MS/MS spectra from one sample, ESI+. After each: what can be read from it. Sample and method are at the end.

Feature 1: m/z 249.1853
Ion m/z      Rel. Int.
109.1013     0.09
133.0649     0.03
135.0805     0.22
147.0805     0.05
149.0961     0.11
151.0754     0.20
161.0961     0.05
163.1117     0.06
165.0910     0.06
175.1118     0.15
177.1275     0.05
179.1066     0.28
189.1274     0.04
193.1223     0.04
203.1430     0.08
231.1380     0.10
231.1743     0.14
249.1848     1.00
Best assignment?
Ion formula C16H25O2+; adduct and structure open. Observed at 9.7 min.
Peaks:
249.1848 precursor
231.1743 C16H23O+ loss of H2O
203.1430 C14H19O+ loss of C2H6O
193.1223 C12H17O2+ loss of C4H8
189.1274 C13H17O+ loss of C3H8O
179.1066 C11H15O2+ loss of C5H10
177.1275 C12H17O+ loss of C4H8O
175.1118 C12H15O+ loss of C4H10O
165.0910 C10H13O2+ loss of C6H12
163.1117 C11H15O+ loss of C5H10O
161.0961 C11H13O+ loss of C5H12O
151.0754 C9H11O2+ loss of C7H14
149.0961 C10H13O+ loss of C6H12O
147.0805 C10H11O+ loss of C6H14O
135.0805 C9H11O+ loss of C7H14O
133.0649 C9H9O+ loss of C7H16O
109.1013 C8H13+ loss of C8H12O2

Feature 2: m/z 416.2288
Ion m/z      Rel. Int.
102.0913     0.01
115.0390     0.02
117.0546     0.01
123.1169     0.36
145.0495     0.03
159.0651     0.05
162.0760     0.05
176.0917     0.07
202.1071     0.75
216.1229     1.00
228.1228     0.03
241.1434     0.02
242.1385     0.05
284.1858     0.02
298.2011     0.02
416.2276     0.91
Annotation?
Ion C20H34NO8+, likely [M+H]+ of C20H33NO8; structure open. Observed at 3.8 min.
Peaks:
416.2276 precursor
242.1385 C12H20NO4+ loss of C8H14O4
216.1229 C10H18NO4+
202.1071 C9H16NO4+
176.0917 C7H14NO4+
162.0760 C6H12NO4+
159.0651 C7H11O4+
123.1169 C9H15+
Candidates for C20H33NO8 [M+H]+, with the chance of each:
COC(=O)CCC(=O)OCCN1C(C)(C)CC(OC(=O)CCC(=O)O)CC1(C)C (in silico), p=0.17
other, p=0.83

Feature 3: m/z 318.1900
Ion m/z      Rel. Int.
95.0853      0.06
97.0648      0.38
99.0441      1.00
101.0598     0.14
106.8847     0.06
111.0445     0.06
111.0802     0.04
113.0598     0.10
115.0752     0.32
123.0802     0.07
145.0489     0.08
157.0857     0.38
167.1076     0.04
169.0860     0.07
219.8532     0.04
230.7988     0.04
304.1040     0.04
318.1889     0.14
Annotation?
Ion C15H28NO6+, likely [M+NH4]+ of C15H24O6; structure open. Observed at 2.5 min.
Peaks:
318.1889 precursor
169.0860 C9H13O3+ loss of C6H15NO3
167.1076 C10H15O2+ loss of C5H13NO4
157.0857 C8H13O3+ loss of C7H15NO3
145.0489 C6H9O4+ loss of C9H19NO2
123.0802 C8H11O+ loss of C7H17NO5
115.0752 C6H11O2+
113.0598 C6H9O2+
111.0445 C6H7O2+
101.0598 C5H9O2+
99.0441 C5H7O2+
97.0648 C6H9O+
95.0853 C7H11+

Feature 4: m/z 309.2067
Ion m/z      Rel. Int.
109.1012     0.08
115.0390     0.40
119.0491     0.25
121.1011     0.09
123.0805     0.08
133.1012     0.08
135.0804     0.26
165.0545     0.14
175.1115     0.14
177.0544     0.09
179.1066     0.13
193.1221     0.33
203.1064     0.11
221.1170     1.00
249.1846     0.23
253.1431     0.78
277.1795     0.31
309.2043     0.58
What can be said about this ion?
Ion formula C18H29O4+; adduct and structure open. Observed at 9.4 min.
Peaks:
309.2043 precursor
277.1795 C17H25O3+ loss of CH4O
253.1431 C14H21O4+ loss of C4H8
249.1846 C16H25O2+ loss of C2H4O2
221.1170 C13H17O3+ loss of C5H12O
193.1221 C12H17O2+ loss of C6H12O2
179.1066 C11H15O2+ loss of C7H14O2
175.1115 C12H15O+ loss of C6H14O3
165.0545 C9H9O3+ loss of C9H20O
135.0804 C9H11O+ loss of C9H18O3
133.1012 C10H13+ loss of C8H16O4
123.0805 C8H11O+ loss of C10H18O3
121.1011 C9H13+ loss of C9H16O4
119.0491 C8H7O+ loss of C10H22O3
115.0390 C5H7O3+ loss of C13H22O
109.1012 C8H13+

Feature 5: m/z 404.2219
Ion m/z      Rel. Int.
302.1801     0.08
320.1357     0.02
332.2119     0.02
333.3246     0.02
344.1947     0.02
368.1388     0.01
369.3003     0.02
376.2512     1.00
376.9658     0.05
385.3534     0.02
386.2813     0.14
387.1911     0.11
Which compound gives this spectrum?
Unknown. Observed at 9.5 min.

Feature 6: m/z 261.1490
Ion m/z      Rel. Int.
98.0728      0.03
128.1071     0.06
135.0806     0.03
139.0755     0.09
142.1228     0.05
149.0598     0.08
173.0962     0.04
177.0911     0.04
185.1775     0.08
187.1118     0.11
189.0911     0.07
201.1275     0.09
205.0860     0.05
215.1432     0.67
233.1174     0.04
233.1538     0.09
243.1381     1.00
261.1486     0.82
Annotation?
Ion C16H21O3+, likely [M+H]+ of C16H20O3; structure open. Observed at 9.5 min.
Peaks:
261.1486 precursor
243.1381 C16H19O2+ loss of H2O
233.1538 C15H21O2+ loss of CO
233.1174 C14H17O3+ loss of C2H4
215.1432 C15H19O+ loss of CH2O2
205.0860 C12H13O3+ loss of C4H8
201.1275 C14H17O+ loss of C2H4O2
189.0911 C12H13O2+ loss of C4H8O
187.1118 C13H15O+ loss of C3H6O2
149.0598 C9H9O2+ loss of C7H12O
139.0755 C8H11O2+ loss of C8H10O

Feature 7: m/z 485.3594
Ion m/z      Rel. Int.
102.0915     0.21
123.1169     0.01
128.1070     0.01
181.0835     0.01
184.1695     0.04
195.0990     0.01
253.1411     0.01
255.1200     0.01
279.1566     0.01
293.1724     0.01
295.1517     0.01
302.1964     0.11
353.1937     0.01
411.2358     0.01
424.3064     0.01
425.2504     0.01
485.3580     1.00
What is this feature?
Ion C26H49N2O6+, likely [M+H]+ of C26H48N2O6; structure open. Observed at 5.3 min.
Peaks:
485.3580 precursor
424.3064 C24H42NO5+ loss of C2H7NO
302.1964 C15H28NO5+ loss of C11H21NO
195.0990 C6H15N2O5+
184.1695 C11H22NO+
128.1070 C7H14NO+
123.1169 C9H15+
102.0915 C5H12NO+
Candidates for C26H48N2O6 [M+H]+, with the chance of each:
CC1(C)CC(OC(=O)CCC(=O)OC2CC(C)(C)N(CCO)C(C)(C)C2)CC(C)(C)N1CCO, p=0.49
CCON1C(C)(C)CC(OC(=O)CCC(=O)OC2CC(C)(C)N(OCC)C(C)(C)C2)CC1(C)C, p=0.08
other, p=0.43

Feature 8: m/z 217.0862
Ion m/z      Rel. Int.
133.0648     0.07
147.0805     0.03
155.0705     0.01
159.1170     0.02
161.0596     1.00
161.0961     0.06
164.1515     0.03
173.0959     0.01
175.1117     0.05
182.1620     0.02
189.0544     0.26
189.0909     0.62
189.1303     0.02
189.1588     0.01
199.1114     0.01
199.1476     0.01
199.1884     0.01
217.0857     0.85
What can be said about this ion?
Ion formula C13H13O3+; adduct and structure open. Observed at 5.5 min.
Peaks:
217.0857 precursor
189.0909 C12H13O2+ loss of CO
189.0544 C11H9O3+ loss of C2H4
161.0961 C11H13O+ loss of C2O2
161.0596 C10H9O2+ loss of C3H4O
133.0648 C9H9O+ loss of C4H4O2

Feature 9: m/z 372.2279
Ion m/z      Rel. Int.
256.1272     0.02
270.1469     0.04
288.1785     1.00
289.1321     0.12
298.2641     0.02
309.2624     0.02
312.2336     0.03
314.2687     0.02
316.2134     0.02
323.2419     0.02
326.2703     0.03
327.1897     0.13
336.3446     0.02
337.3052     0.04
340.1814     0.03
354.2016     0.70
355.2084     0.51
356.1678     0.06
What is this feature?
No annotation. Observed at 6.5 min.

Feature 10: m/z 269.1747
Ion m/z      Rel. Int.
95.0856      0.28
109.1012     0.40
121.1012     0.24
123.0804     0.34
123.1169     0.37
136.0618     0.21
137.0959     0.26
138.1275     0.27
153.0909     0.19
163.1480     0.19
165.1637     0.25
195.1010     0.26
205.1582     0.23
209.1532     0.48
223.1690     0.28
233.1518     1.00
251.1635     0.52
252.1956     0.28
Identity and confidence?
Ion formula C15H25O4+; adduct and structure open. Observed at 6.0 min.
Peaks:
251.1635 C15H23O3+ loss of H2O
233.1518 C15H21O2+ loss of 2 H2O
223.1690 C14H23O2+ loss of CH2O2
209.1532 C13H21O2+ loss of C2H4O2
205.1582 C14H21O+ loss of CH2O2 + H2O
195.1010 C11H15O3+ loss of C4H10O
165.1637 C12H21+ loss of C3H4O4
163.1480 C12H19+ loss of C3H6O4
153.0909 C9H13O2+ loss of C6H12O2
137.0959 C9H13O+ loss of C6H12O3
123.1169 C9H15+ loss of C6H10O4
123.0804 C8H11O+ loss of C7H14O3
121.1012 C9H13+ loss of C6H12O4
109.1012 C8H13+ loss of C7H12O4
95.0856 C7H11+ loss of C8H14O4

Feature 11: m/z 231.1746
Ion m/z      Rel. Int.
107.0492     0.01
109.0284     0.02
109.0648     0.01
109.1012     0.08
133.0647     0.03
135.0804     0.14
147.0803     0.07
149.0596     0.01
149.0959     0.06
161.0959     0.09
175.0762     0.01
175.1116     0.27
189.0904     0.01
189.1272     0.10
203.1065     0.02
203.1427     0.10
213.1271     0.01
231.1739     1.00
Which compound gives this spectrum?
Ion formula C16H23O+; adduct and structure open. Observed at 9.3 min.
Peaks:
231.1739 precursor
203.1427 C14H19O+ loss of C2H4
189.1272 C13H17O+ loss of C3H6
175.1116 C12H15O+ loss of C4H8
161.0959 C11H13O+ loss of C5H10
149.0959 C10H13O+ loss of C6H10
147.0803 C10H11O+ loss of C6H12
135.0804 C9H11O+ loss of C7H12
133.0647 C9H9O+ loss of C7H14
109.1012 C8H13+ loss of C8H10O
109.0648 C7H9O+ loss of C9H14
107.0492 C7H7O+ loss of C9H16

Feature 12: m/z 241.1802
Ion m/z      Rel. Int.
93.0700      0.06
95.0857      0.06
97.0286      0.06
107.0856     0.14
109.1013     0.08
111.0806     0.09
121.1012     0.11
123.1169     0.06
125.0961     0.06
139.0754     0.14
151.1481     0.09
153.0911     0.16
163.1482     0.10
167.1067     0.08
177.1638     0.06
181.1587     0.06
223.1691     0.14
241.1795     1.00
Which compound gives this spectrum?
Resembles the [M+H-H2O]+ spectrum of 12-Hydroxy lauric acid (O=C(O)CCCCCCCCCCCO, m/z 199.1693); the precursor differs by +C2H2O. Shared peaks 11, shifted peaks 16. That gives C14H25O3+. Treat the relationship as a lead only. Observed at 8.7 min.
Peaks:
241.1795 precursor
223.1691 C14H23O2+ loss of H2O
181.1587 C12H21O+ loss of C2H4O2
167.1067 C10H15O2+ loss of C4H10O
163.1482 C12H19+ loss of C2H6O3
153.0911 C9H13O2+ loss of C5H12O
139.0754 C8H11O2+ loss of C6H14O
125.0961 C8H13O+ loss of C6H12O2
123.1169 C9H15+ loss of C5H10O3
121.1012 C9H13+ loss of C5H12O3
111.0806 C7H11O+ loss of C7H14O2
109.1013 C8H13+ loss of C6H12O3
107.0856 C8H11+ loss of C6H14O3
95.0857 C7H11+ loss of C7H14O3
93.0700 C7H9+ loss of C7H16O3

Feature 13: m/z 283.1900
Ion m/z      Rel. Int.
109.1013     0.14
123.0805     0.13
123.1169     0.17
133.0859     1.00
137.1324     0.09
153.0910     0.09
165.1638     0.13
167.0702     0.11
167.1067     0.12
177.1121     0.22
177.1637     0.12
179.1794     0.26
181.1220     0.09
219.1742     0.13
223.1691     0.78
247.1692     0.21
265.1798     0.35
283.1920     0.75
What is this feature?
Ion C16H27O4+, likely [M+H]+ of C16H26O4; structure open. Observed at 2.9 min.
Peaks:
283.1920 precursor
265.1798 C16H25O3+ loss of H2O
247.1692 C16H23O2+ loss of 2 H2O
223.1691 C14H23O2+ loss of C2H4O2
219.1742 C15H23O+ loss of CH2O2 + H2O
181.1220 C11H17O2+ loss of C5H10O2
179.1794 C13H23+ loss of C3H4O4
177.1637 C13H21+ loss of C3H6O4
167.1067 C10H15O2+ loss of C6H12O2
167.0702 C9H11O3+ loss of C7H16O
165.1638 C12H21+ loss of C4H6O4
153.0910 C9H13O2+ loss of C7H14O2
137.1324 C10H17+ loss of C6H10O4
123.1169 C9H15+ loss of C7H12O4
123.0805 C8H11O+ loss of C8H16O3
109.1013 C8H13+ loss of C8H14O4

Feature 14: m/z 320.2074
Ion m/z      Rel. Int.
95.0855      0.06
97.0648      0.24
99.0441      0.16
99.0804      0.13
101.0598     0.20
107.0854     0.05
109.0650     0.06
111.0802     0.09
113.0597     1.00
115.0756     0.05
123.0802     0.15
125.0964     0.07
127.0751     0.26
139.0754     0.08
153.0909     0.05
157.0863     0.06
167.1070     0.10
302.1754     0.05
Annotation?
Ion C15H30NO6+, likely [M+NH4]+ of C15H26O6; structure open. Observed at 4.3 min.
Peaks:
167.1070 C10H15O2+ loss of C5H15NO4
157.0863 C8H13O3+ loss of C7H17NO3
153.0909 C9H13O2+ loss of C6H17NO4
139.0754 C8H11O2+ loss of C7H19NO4
127.0751 C7H11O2+ loss of C8H19NO4
125.0964 C8H13O+ loss of C7H17NO5
123.0802 C8H11O+ loss of C7H19NO5
115.0756 C6H11O2+
113.0597 C6H9O2+
111.0802 C7H11O+
109.0650 C7H9O+
107.0854 C8H11+
101.0598 C5H9O2+
99.0804 C6H11O+
99.0441 C5H7O2+
97.0648 C6H9O+
95.0855 C7H11+
Candidates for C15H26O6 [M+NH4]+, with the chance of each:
CC1(C)OCC(C2OC(C)(C)OC2C2COC(C)(C)O2)O1, p=0.21
other, p=0.79

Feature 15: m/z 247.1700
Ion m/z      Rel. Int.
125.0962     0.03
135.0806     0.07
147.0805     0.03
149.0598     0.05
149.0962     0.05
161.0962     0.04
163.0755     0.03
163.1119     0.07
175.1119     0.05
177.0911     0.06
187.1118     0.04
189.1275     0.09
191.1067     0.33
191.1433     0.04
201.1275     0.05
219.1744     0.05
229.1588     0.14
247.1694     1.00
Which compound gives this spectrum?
Ion C16H23O2+, likely [M+H]+ of C16H22O2; structure open. Observed at 9.8 min.
Peaks:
247.1694 precursor
229.1588 C16H21O+ loss of H2O
219.1744 C15H23O+ loss of CO
201.1275 C14H17O+ loss of C2H6O
191.1433 C13H19O+ loss of C3H4O
191.1067 C12H15O2+ loss of C4H8
189.1275 C13H17O+ loss of C3H6O
187.1118 C13H15O+ loss of C3H8O
177.0911 C11H13O2+ loss of C5H10
175.1119 C12H15O+ loss of C4H8O
163.1119 C11H15O+ loss of C5H8O
163.0755 C10H11O2+ loss of C6H12
161.0962 C11H13O+ loss of C5H10O
149.0962 C10H13O+ loss of C6H10O
149.0598 C9H9O2+ loss of C7H14
147.0805 C10H11O+ loss of C6H12O
135.0806 C9H11O+ loss of C7H12O
125.0962 C8H13O+ loss of C8H10O

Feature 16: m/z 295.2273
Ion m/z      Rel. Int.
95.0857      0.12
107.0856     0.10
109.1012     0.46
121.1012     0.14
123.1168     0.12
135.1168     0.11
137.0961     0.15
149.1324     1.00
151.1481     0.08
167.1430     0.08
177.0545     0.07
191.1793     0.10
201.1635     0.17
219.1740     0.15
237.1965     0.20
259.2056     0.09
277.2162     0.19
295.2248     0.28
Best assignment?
Ion formula C18H31O3+; adduct and structure open. Observed at 9.7 min.
Peaks:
295.2248 precursor
277.2162 C18H29O2+ loss of H2O
259.2056 C18H27O+ loss of 2 H2O
219.1740 C15H23O+ loss of C3H8O2
201.1635 C15H21+ loss of C3H10O3
191.1793 C14H23+ loss of C4H8O3
167.1430 C11H19O+ loss of C7H12O2
151.1481 C11H19+ loss of C7H12O3
149.1324 C11H17+ loss of C7H14O3
137.0961 C9H13O+ loss of C9H18O2
135.1168 C10H15+ loss of C8H16O3
123.1168 C9H15+ loss of C9H16O3
121.1012 C9H13+ loss of C9H18O3
109.1012 C8H13+ loss of C10H18O3
107.0856 C8H11+ loss of C10H20O3
95.0857 C7H11+

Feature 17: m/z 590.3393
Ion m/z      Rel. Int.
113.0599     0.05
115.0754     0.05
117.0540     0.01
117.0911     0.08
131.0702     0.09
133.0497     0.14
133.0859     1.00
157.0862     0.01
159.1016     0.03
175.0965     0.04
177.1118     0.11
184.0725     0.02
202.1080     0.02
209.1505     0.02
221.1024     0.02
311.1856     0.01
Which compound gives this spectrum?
Ion C25H52NO14+, likely [M+NH4]+ of C25H48O14; structure open. Observed at 4.4 min.
Peaks:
177.1118 C8H17O4+
133.0859 C6H13O3+
133.0497 C5H9O4+
131.0702 C6H11O3+
117.0911 C6H13O2+
115.0754 C6H11O2+
113.0599 C6H9O2+
Candidates, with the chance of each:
C=COCCOCCOCCOCCOCCOCCOCCOCCOCCOCCOCCOC(=O)O as [M+NH4]+ (in silico), p=0.07
NCCOCCOCCOCCOCCOCCOCCOCCOCCOCCOCCOCCOC(=O)O as [M+H]+, p=0.06
C=COC(=O)OCCOCCOCCOCCOCCOCCOCCOCCOCCOCCOCCO as [M+NH4]+ (in silico), p=0.04
other, p=0.83

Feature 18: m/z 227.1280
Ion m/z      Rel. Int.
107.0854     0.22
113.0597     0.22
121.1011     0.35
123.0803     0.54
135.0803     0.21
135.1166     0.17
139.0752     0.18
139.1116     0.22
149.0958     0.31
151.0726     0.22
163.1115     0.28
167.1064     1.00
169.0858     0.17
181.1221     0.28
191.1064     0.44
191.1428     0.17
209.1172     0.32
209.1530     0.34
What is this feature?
Ion C12H19O4+, likely [M+H]+ of C12H18O4; structure open. Observed at 4.9 min.
Peaks:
209.1172 C12H17O3+ loss of H2O
191.1064 C12H15O2+ loss of 2 H2O
181.1221 C11H17O2+ loss of CH2O2
169.0858 C9H13O3+ loss of C3H6O
167.1064 C10H15O2+ loss of C2H4O2
163.1115 C11H15O+ loss of CH2O2 + H2O
149.0958 C10H13O+ loss of C2H6O3
139.1116 C9H15O+ loss of C3H4O3
139.0752 C8H11O2+ loss of C4H8O2
135.1166 C10H15+ loss of C2H4O4
135.0803 C9H11O+ loss of C3H8O3
123.0803 C8H11O+ loss of C4H8O3
121.1011 C9H13+ loss of C3H6O4
113.0597 C6H9O2+ loss of C6H10O2
107.0854 C8H11+ loss of C4H8O4

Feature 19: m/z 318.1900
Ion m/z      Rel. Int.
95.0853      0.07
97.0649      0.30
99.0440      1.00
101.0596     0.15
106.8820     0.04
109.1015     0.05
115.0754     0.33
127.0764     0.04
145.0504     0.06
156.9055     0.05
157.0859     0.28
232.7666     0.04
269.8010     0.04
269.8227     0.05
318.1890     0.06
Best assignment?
Ion C15H28NO6+, likely [M+NH4]+ of C15H24O6; structure open. Observed at 0.3 min.
Peaks:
318.1890 precursor
157.0859 C8H13O3+ loss of C7H15NO3
145.0504 C6H9O4+ loss of C9H19NO2
127.0764 C7H11O2+ loss of C8H17NO4
115.0754 C6H11O2+
109.1015 C8H13+
101.0596 C5H9O2+
99.0440 C5H7O2+
97.0649 C6H9O+
95.0853 C7H11+

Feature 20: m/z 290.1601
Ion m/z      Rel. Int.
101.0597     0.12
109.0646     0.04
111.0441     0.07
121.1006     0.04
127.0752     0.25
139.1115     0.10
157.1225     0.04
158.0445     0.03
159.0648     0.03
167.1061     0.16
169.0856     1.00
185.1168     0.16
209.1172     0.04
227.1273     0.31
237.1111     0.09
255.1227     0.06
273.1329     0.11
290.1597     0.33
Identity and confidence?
Ion formula C13H24NO6+; adduct and structure open. Observed at 3.1 min.
Peaks:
290.1597 precursor
273.1329 C13H21O6+ loss of NH3
255.1227 C13H19O5+ loss of H2O + NH3
237.1111 C13H17O4+ loss of 2 H2O + NH3
227.1273 C12H19O4+ loss of CH5NO2
209.1172 C12H17O3+ loss of CH7NO3
185.1168 C10H17O3+ loss of C3H7NO3
169.0856 C9H13O3+ loss of C4H11NO3
167.1061 C10H15O2+ loss of C3H9NO4
157.1225 C9H17O2+ loss of C4H7NO4
139.1115 C9H15O+ loss of C4H9NO5
127.0752 C7H11O2+ loss of C6H13NO4
111.0441 C6H7O2+ loss of C7H17NO4
109.0646 C7H9O+ loss of C6H15NO5
101.0597 C5H9O2+ loss of C8H15NO4

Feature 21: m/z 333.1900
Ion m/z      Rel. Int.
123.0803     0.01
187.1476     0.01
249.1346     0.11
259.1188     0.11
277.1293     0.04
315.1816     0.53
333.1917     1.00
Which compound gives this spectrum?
Ion C17H25N4O3+, likely [M+H]+ of C17H24N4O3; structure open. Observed at 6.1 min.
Peaks:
333.1917 precursor
315.1816 C17H23N4O2+ loss of H2O
277.1293 C13H17N4O3+ loss of C4H8
259.1188 C13H15N4O2+ loss of C4H10O
249.1346 C12H17N4O2+ loss of C5H8O
Candidates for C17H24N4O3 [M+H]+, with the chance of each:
CN(C)c1cc2c(cc1NC(=O)C(C)(C)C)n(C)c(=O)c(=O)n2C, p=0.13
CC(C)c1cnc2c(c1NC(=O)C(C)(C)C)c(=O)n(C)c(=O)n2C, p=0.07
CCCc1cnc2c(c1NC(=O)C(C)(C)C)c(=O)n(C)c(=O)n2C, p=0.05
other, p=0.75

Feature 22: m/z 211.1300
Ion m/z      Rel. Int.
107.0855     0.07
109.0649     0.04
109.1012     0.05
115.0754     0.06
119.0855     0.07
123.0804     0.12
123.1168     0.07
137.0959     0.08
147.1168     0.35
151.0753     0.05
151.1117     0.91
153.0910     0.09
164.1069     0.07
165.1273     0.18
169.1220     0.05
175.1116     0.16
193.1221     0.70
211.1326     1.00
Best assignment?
Ion formula C12H19O3+; adduct and structure open. Observed at 4.4 min.
Peaks:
211.1326 precursor
193.1221 C12H17O2+ loss of H2O
175.1116 C12H15O+ loss of 2 H2O
169.1220 C10H17O2+ loss of C2H2O
165.1273 C11H17O+ loss of CH2O2
153.0910 C9H13O2+ loss of C3H6O
151.1117 C10H15O+ loss of C2H4O2
151.0753 C9H11O2+ loss of C3H8O
147.1168 C11H15+ loss of CH2O2 + H2O
137.0959 C9H13O+ loss of C3H6O2
123.1168 C9H15+ loss of C3H4O3
123.0804 C8H11O+ loss of C4H8O2
119.0855 C9H11+ loss of C3H8O3
115.0754 C6H11O2+ loss of C6H8O
109.1012 C8H13+ loss of C4H6O3
109.0649 C7H9O+ loss of C5H10O2
107.0855 C8H11+ loss of C4H8O3

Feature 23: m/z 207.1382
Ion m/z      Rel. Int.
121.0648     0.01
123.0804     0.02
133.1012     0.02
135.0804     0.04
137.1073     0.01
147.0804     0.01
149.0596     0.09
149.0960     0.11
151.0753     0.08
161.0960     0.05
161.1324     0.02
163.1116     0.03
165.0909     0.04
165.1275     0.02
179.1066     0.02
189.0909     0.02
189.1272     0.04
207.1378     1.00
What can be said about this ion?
Ion formula C13H19O2+; adduct and structure open. Observed at 5.5 min.
Peaks:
207.1378 precursor
189.1272 C13H17O+ loss of H2O
179.1066 C11H15O2+ loss of C2H4
165.1275 C11H17O+ loss of C2H2O
165.0909 C10H13O2+ loss of C3H6
163.1116 C11H15O+ loss of C2H4O
161.1324 C12H17+ loss of CH2O2
161.0960 C11H13O+ loss of C2H6O
151.0753 C9H11O2+ loss of C4H8
149.0960 C10H13O+ loss of C3H6O
149.0596 C9H9O2+ loss of C4H10
147.0804 C10H11O+ loss of C3H8O
135.0804 C9H11O+ loss of C4H8O
133.1012 C10H13+ loss of C3H6O2
123.0804 C8H11O+ loss of C5H8O
121.0648 C8H9O+ loss of C5H10O

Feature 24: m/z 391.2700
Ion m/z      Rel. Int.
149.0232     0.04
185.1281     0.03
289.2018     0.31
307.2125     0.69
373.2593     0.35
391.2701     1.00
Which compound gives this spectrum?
Ion C21H35N4O3+, likely [M+H]+ of C21H34N4O3; structure open. Observed at 6.1 min.
Peaks:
391.2701 precursor
373.2593 C21H33N4O2+ loss of H2O
307.2125 C16H27N4O2+ loss of C5H8O
289.2018 C16H25N4O+ loss of C5H10O2
149.0232 C8H5O3+
Candidates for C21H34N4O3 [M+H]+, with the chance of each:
CCCCC(=O)Nc1cc(NC(=O)CCCC)c(NC(=O)CCCC)cc1N (in silico), p=0.13
CC(C)(C)C(=O)Nc1cc(NC(=O)C(C)(C)C)c(NC(=O)C(C)(C)C)cc1N (in silico), p=0.05
other, p=0.82

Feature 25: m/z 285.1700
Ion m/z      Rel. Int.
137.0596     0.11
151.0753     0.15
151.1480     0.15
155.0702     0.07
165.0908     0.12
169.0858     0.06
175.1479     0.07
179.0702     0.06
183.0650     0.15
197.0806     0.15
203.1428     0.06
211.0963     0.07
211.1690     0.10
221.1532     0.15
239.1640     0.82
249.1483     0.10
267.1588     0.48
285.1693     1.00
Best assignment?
Ion formula C15H25O5+; adduct and structure open. Observed at 2.8 min.
Peaks:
285.1693 precursor
267.1588 C15H23O4+ loss of H2O
249.1483 C15H21O3+ loss of 2 H2O
239.1640 C14H23O3+ loss of CH2O2
221.1532 C14H21O2+ loss of CH2O2 + H2O
211.1690 C13H23O2+ loss of C2H2O3
211.0963 C11H15O4+ loss of C4H10O
203.1428 C14H19O+ loss of CH6O4
197.0806 C10H13O4+ loss of C5H12O
183.0650 C9H11O4+ loss of C6H14O
175.1479 C13H19+ loss of C2H6O5
169.0858 C9H13O3+ loss of C6H12O2
165.0908 C10H13O2+ loss of C5H12O3
155.0702 C8H11O3+ loss of C7H14O2
151.1480 C11H19+ loss of C4H6O5
151.0753 C9H11O2+ loss of C6H14O3
137.0596 C8H9O2+ loss of C7H16O3

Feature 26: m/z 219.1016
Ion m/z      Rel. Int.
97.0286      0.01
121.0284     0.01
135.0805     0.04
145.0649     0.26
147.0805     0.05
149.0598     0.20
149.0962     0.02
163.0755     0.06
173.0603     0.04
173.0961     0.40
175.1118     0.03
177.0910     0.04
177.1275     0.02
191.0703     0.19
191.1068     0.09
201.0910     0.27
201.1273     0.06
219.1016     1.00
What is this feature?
Ion formula C13H15O3+; adduct and structure open. Observed at 6.3 min.
Peaks:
219.1016 precursor
201.0910 C13H13O2+ loss of H2O
191.1068 C12H15O2+ loss of CO
191.0703 C11H11O3+ loss of C2H4
177.0910 C11H13O2+ loss of C2H2O
175.1118 C12H15O+ loss of CO2
173.0961 C12H13O+ loss of CH2O2
173.0603 C11H9O2+ loss of C2H6O
163.0755 C10H11O2+ loss of C3H4O
149.0962 C10H13O+ loss of C3H2O2
149.0598 C9H9O2+ loss of C4H6O
147.0805 C10H11O+ loss of C3H4O2
145.0649 C10H9O+ loss of C3H6O2
135.0805 C9H11O+ loss of C4H4O2

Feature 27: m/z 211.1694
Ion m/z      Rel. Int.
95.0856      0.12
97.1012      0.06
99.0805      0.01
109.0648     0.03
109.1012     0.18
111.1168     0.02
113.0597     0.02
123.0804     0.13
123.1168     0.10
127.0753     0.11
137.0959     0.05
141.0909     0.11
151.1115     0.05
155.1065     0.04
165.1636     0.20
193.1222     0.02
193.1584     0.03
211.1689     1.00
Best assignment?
Ion C13H23O2+, likely [M+H]+ of C13H22O2; structure open. Observed at 10.8 min.
Peaks:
211.1689 precursor
193.1584 C13H21O+ loss of H2O
165.1636 C12H21+ loss of CH2O2
155.1065 C9H15O2+ loss of C4H8
151.1115 C10H15O+ loss of C3H8O
141.0909 C8H13O2+ loss of C5H10
137.0959 C9H13O+ loss of C4H10O
127.0753 C7H11O2+ loss of C6H12
123.1168 C9H15+ loss of C4H8O2
123.0804 C8H11O+ loss of C5H12O
113.0597 C6H9O2+ loss of C7H14
111.1168 C8H15+ loss of C5H8O2
109.1012 C8H13+ loss of C5H10O2
109.0648 C7H9O+ loss of C6H14O
99.0805 C6H11O+ loss of C7H12O
97.1012 C7H13+ loss of C6H10O2
95.0856 C7H11+ loss of C6H12O2
Candidates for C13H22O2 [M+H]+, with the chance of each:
2-heptyl-3,4-dimethyl-2H-furan-5-one, CCCCCCCC1OC(=O)C(C)=C1C, p=0.17
5-methyl-3-(5-methylheptyl)furan-2(5H)-one, CCC(C)CCCCC1=CC(C)OC1=O, p=0.04
3-nonylideneoxolan-2-one, CCCCCCCCC=C1CCOC1=O, p=0.03
other, p=0.76

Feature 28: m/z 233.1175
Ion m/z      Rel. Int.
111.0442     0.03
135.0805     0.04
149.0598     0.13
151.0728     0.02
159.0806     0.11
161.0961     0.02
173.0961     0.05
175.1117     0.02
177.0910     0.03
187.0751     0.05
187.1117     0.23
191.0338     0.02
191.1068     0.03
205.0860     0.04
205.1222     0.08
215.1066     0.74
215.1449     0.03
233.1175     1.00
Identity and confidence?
Ion formula C14H17O3+; adduct and structure open. Observed at 6.7 min.
Peaks:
233.1175 precursor
215.1066 C14H15O2+ loss of H2O
205.1222 C13H17O2+ loss of CO
205.0860 C12H13O3+ loss of C2H4
187.1117 C13H15O+ loss of CH2O2
187.0751 C12H11O2+ loss of C2H6O
173.0961 C12H13O+ loss of C2H4O2
159.0806 C11H11O+ loss of C3H6O2
149.0598 C9H9O2+ loss of C5H8O
135.0805 C9H11O+ loss of C5H6O2
111.0442 C6H7O2+ loss of C8H10O

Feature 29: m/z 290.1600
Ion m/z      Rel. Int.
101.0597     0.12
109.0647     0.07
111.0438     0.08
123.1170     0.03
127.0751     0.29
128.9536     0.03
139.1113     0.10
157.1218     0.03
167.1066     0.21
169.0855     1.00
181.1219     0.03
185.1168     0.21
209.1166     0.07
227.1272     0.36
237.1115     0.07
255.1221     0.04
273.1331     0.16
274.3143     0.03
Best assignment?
Ion C13H24NO6+, likely [M+NH4]+ of C13H20O6; structure open. Observed at 0.6 min.
Peaks:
273.1331 C13H21O6+ loss of NH3
255.1221 C13H19O5+ loss of H2O + NH3
237.1115 C13H17O4+ loss of 2 H2O + NH3
227.1272 C12H19O4+ loss of CH5NO2
209.1166 C12H17O3+ loss of CH7NO3
185.1168 C10H17O3+ loss of C3H7NO3
169.0855 C9H13O3+ loss of C4H11NO3
167.1066 C10H15O2+ loss of C3H9NO4
139.1113 C9H15O+ loss of C4H9NO5
127.0751 C7H11O2+ loss of C6H13NO4
111.0438 C6H7O2+ loss of C7H17NO4
109.0647 C7H9O+ loss of C6H15NO5
101.0597 C5H9O2+ loss of C8H15NO4
Candidates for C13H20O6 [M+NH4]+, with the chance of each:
6,8-dioxotridecanedioic acid, O=C(O)CCCCC(=O)CC(=O)CCCCC(=O)O, p=0.05
CCC1CC(=O)OC(C)CC(=O)OC(C)CC(=O)O1, p=0.03
CC(C)(CC(=O)CC(=O)CC(C)(C)C(=O)O)C(=O)O (in silico), p=0.03
other, p=0.89

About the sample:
Source: Homo sapiens
Mass spectrometer: LTQ Orbitrap Velos
Preparation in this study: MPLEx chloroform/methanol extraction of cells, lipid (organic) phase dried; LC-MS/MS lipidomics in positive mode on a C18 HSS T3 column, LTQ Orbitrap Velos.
Treatment: mock infection (control)
Material: primary lung fibroblasts
Method: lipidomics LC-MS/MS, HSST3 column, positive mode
Time: 48 h
Project: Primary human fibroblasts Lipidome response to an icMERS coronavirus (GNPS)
